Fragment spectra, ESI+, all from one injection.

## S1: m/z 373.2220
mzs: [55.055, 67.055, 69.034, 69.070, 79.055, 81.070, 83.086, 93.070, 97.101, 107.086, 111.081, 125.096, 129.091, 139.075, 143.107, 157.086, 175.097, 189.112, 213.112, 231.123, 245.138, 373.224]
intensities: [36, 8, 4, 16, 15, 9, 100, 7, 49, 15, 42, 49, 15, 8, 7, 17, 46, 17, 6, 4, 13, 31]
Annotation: Tentative composition C19H33O7+. (p = 0.88). RT 217 s.
Annotated peaks: 55.055: C4H7+; 67.055: C5H7+; 69.070: C5H9+; 79.055: C6H7+; 81.070: C6H9+; 83.086: C6H11+; 93.070: C7H9+; 97.101: C7H13+; 107.086: C8H11+; 111.081: C7H11O+; 125.096: C8H13O+; 129.091: C7H13O2+; 139.075: C8H11O2+; 143.107: C8H15O2+; 157.086: C8H13O3+; 175.097: C8H15O4+; 189.112: C9H17O4+; 213.112: C11H17O4+; 231.123: C11H19O5+; 245.138: C12H21O5+; 373.224: C19H33O7+ precursor

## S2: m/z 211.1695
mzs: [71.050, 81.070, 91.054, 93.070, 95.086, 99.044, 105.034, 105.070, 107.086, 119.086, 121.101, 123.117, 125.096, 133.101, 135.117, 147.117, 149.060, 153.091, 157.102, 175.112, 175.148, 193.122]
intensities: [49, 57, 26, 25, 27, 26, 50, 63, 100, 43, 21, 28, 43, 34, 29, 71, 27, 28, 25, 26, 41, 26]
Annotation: The ion is C13H23O2+. (p = 1.00). RT 213 s.
Annotated peaks: 71.050: C4H7O+; 81.070: C6H9+; 91.054: C7H7+; 93.070: C7H9+; 95.086: C7H11+; 99.044: C5H7O2+; 105.070: C8H9+; 107.086: C8H11+; 121.101: C9H13+ (loss of C4H10O2); 123.117: C9H15+ (loss of C4H8O2); 125.096: C8H13O+ (loss of C5H10O); 133.101: C10H13+ (loss of C3H10O2); 135.117: C10H15+ (loss of C3H8O2); 147.117: C11H15+ (loss of C2H8O2); 153.091: C9H13O2+ (loss of C4H10); 175.148: C13H19+ (loss of 2 H2O)

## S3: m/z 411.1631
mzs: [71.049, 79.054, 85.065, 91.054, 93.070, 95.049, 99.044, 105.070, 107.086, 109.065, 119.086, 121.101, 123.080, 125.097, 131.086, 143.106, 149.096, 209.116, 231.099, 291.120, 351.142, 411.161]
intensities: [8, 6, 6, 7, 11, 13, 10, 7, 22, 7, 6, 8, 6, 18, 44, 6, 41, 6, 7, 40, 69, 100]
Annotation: Ion C18H28NaO9+, likely [M+Na]+ of C18H28O9; structure open. (p = 0.94). RT 216 s.
Annotated peaks: 71.049: C4H7O+; 79.054: C6H7+; 85.065: C5H9O+; 91.054: C7H7+; 93.070: C7H9+; 95.049: C6H7O+; 99.044: C5H7O2+; 105.070: C8H9+; 107.086: C8H11+; 109.065: C7H9O+; 119.086: C9H11+; 121.101: C9H13+; 123.080: C8H11O+; 125.097: C8H13O+; 131.086: C10H11+; 143.106: C8H15O2+; 149.096: C10H13O+; 231.099: C12H16NaO3+; 291.120: C14H20NaO5+; 351.142: C16H24NaO7+ (loss of C2H4O2); 411.161: C18H28NaO9+ precursor

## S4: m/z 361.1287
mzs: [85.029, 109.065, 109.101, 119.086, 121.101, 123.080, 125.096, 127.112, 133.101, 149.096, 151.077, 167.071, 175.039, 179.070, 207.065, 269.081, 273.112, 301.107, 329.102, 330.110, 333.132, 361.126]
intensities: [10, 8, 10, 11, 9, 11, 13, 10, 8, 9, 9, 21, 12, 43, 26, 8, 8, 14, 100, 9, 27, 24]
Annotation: Ion C19H21O7+, likely [M+H]+ of C19H20O7; structure open. (p = 0.73). RT 212 s.
Annotated peaks: 85.029: C4H5O2+; 109.065: C7H9O+; 109.101: C8H13+; 119.086: C9H11+; 121.101: C9H13+; 123.080: C8H11O+; 125.096: C8H13O+; 127.112: C8H15O+; 133.101: C10H13+; 149.096: C10H13O+; 151.077: C9H11O2+; 167.071: C9H11O3+; 175.039: C10H7O3+; 179.070: C10H11O3+; 207.065: C11H11O4+; 269.081: C16H13O4+ (loss of C3H8O3); 273.112: C16H17O4+ (loss of C3H4O3); 301.107: C17H17O5+ (loss of C2H4O2); 329.102: C18H17O6+ (loss of CH4O); 361.126: C19H21O7+ precursor

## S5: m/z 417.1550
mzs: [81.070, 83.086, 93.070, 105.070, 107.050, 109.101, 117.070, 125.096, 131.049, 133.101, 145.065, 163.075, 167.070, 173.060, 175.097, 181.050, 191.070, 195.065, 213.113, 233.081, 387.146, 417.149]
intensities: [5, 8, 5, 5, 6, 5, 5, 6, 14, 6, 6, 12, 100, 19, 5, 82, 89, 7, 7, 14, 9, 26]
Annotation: The ion is C22H25O8+. Likely class: Furanoid lignans. (p = 0.97). RT 213 s.
Annotated peaks: 81.070: C6H9+; 83.086: C6H11+; 93.070: C7H9+; 105.070: C8H9+; 107.050: C7H7O+; 109.101: C8H13+; 117.070: C9H9+; 125.096: C8H13O+; 131.049: C9H7O+; 133.101: C10H13+; 145.065: C10H9O+; 163.075: C10H11O2+; 167.070: C9H11O3+; 173.060: C11H9O2+; 175.097: C8H15O4+; 181.050: C9H9O4+; 191.070: C11H11O3+; 195.065: C10H11O4+; 213.113: C11H17O4+; 233.081: C13H13O4+

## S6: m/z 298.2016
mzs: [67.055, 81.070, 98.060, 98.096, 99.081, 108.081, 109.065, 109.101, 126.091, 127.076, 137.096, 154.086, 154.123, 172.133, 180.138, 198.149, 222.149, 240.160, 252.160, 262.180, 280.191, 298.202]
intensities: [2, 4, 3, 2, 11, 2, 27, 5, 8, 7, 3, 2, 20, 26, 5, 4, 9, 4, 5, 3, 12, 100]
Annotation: The ion is C16H28NO4+. (p = 1.00). RT 210 s.
Annotated peaks: 67.055: C5H7+; 81.070: C6H9+; 98.060: C5H8NO+; 98.096: C6H12N+; 99.081: C6H11O+; 108.081: C7H10N+; 109.065: C7H9O+; 109.101: C8H13+; 126.091: C7H12NO+; 127.076: C7H11O2+; 137.096: C9H13O+; 154.086: C8H12NO2+; 154.123: C9H16NO+; 172.133: C9H18NO2+; 180.138: C11H18NO+; 198.149: C11H20NO2+; 222.149: C13H20NO2+ (loss of C3H8O2); 240.160: C13H22NO3+ (loss of C3H6O); 252.160: C14H22NO3+ (loss of C2H6O); 262.180: C16H24NO2+ (loss of 2 H2O); 280.191: C16H26NO3+ (loss of H2O); 298.202: C16H28NO4+ precursor

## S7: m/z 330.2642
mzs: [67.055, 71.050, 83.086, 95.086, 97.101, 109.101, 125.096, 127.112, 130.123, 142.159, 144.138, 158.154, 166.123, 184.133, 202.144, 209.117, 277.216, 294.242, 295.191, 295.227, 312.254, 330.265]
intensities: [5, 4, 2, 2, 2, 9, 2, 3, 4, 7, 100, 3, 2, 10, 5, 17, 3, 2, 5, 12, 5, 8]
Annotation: Tentative composition C18H36NO4+. (p = 0.88). RT 218 s.
Annotated peaks: 67.055: C5H7+; 109.101: C8H13+; 130.123: C7H16NO+; 142.159: C9H20N+; 144.138: C8H18NO+; 184.133: C10H18NO2+; 202.144: C10H20NO3+; 295.227: C18H31O3+ (loss of H2O + NH3); 312.254: C18H34NO3+ (loss of H2O); 330.265: C18H36NO4+ precursor

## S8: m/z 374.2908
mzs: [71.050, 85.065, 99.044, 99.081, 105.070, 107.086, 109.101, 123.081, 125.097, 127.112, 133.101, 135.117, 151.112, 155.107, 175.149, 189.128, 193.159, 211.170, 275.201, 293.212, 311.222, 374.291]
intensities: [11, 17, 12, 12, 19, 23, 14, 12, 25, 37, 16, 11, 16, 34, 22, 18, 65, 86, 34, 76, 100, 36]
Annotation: Precursor ion composition C20H40NO5+; no structure assigned. RT 211 s.
Annotated peaks: 71.050: C4H7O+; 85.065: C5H9O+; 99.044: C5H7O2+; 99.081: C6H11O+; 105.070: C8H9+; 107.086: C8H11+; 109.101: C8H13+; 123.081: C8H11O+; 125.097: C8H13O+; 127.112: C8H15O+; 133.101: C10H13+; 135.117: C10H15+; 151.112: C10H15O+; 155.107: C9H15O2+; 175.149: C13H19+; 189.128: C13H17O+; 193.159: C13H21O+; 211.170: C13H23O2+; 275.201: C18H27O2+ (loss of C2H13NO3); 293.212: C18H29O3+ (loss of C2H11NO2); 311.222: C18H31O4+ (loss of C2H9NO); 374.291: C20H40NO5+ precursor

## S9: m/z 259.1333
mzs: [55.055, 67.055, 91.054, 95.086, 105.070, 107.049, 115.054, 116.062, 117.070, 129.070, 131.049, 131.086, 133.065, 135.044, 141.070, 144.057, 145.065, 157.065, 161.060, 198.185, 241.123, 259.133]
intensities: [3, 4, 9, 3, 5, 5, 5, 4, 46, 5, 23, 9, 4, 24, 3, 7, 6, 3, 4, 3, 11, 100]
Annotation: The ion is C16H19O3+. (p = 1.00). RT 217 s.
Annotated peaks: 55.055: C4H7+; 67.055: C5H7+; 91.054: C7H7+; 95.086: C7H11+; 105.070: C8H9+; 107.049: C7H7O+; 115.054: C9H7+; 117.070: C9H9+; 129.070: C10H9+; 131.049: C9H7O+; 131.086: C10H11+; 133.065: C9H9O+; 135.044: C8H7O2+; 141.070: C11H9+; 144.057: C10H8O+•; 145.065: C10H9O+; 157.065: C11H9O+; 161.060: C10H9O2+ (loss of C6H10O); 241.123: C16H17O2+ (loss of H2O); 259.133: C16H19O3+ precursor

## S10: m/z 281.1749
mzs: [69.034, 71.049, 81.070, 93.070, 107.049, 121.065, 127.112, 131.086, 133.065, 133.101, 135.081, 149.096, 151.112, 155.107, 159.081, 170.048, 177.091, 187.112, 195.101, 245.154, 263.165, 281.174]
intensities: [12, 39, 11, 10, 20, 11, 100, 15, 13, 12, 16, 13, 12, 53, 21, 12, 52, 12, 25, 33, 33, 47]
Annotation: The ion is C16H25O4+. (p = 0.99). RT 211 s.
Annotated peaks: 69.034: C4H5O+; 71.049: C4H7O+; 81.070: C6H9+; 93.070: C7H9+; 107.049: C7H7O+; 121.065: C8H9O+; 127.112: C8H15O+; 131.086: C10H11+; 133.065: C9H9O+; 133.101: C10H13+; 135.081: C9H11O+; 149.096: C10H13O+; 151.112: C10H15O+; 155.107: C9H15O2+; 177.091: C11H13O2+; 187.112: C13H15O+ (loss of C3H10O3); 195.101: C11H15O3+ (loss of C5H10O); 245.154: C16H21O2+ (loss of 2 H2O); 263.165: C16H23O3+ (loss of H2O); 281.174: C16H25O4+ precursor

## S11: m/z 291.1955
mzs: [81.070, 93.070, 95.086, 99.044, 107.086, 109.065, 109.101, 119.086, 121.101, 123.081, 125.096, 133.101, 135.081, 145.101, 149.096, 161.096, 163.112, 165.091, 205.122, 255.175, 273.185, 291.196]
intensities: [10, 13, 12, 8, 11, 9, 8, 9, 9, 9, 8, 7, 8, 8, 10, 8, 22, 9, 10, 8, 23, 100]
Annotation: The ion is C18H27O3+. (p = 1.00). RT 218 s.
Annotated peaks: 81.070: C6H9+; 93.070: C7H9+; 95.086: C7H11+; 99.044: C5H7O2+; 107.086: C8H11+; 109.065: C7H9O+; 109.101: C8H13+; 119.086: C9H11+; 121.101: C9H13+; 123.081: C8H11O+; 125.096: C8H13O+; 133.101: C10H13+; 135.081: C9H11O+; 145.101: C11H13+; 149.096: C10H13O+; 161.096: C11H13O+; 163.112: C11H15O+; 165.091: C10H13O2+; 205.122: C13H17O2+ (loss of C5H10O); 255.175: C18H23O+ (loss of 2 H2O); 273.185: C18H25O2+ (loss of H2O); 291.196: C18H27O3+ precursor

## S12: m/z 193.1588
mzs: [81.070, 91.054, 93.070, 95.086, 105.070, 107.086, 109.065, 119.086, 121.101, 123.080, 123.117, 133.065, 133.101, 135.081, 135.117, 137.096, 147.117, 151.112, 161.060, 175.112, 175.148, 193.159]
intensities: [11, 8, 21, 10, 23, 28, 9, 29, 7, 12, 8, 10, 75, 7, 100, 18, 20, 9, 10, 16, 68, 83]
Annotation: The ion is C13H21O+. (p = 1.00). RT 216 s.
Annotated peaks: 81.070: C6H9+; 91.054: C7H7+; 93.070: C7H9+; 95.086: C7H11+ (loss of C6H10O); 105.070: C8H9+ (loss of C5H12O); 107.086: C8H11+ (loss of C5H10O); 109.065: C7H9O+ (loss of C6H12); 119.086: C9H11+ (loss of C4H10O); 121.101: C9H13+ (loss of C4H8O); 123.080: C8H11O+ (loss of C5H10); 123.117: C9H15+ (loss of C4H6O); 133.101: C10H13+ (loss of C3H8O); 135.081: C9H11O+ (loss of C4H10); 135.117: C10H15+ (loss of C3H6O); 137.096: C9H13O+ (loss of C4H8); 147.117: C11H15+ (loss of C2H6O); 151.112: C10H15O+ (loss of C3H6); 175.148: C13H19+ (loss of H2O); 193.159: C13H21O+ precursor

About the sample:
Species: Homo sapiens
Acquired on: Q Exactive
Treatment: bacteriophage therapy with antibiotics
Method: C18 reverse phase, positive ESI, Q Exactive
Time: day 25
Extract: ethanol-water (1:1)
Clinical group: Staphylococcus aureus device infection
Material: skin swab
Title: Bacteriophage
Tags: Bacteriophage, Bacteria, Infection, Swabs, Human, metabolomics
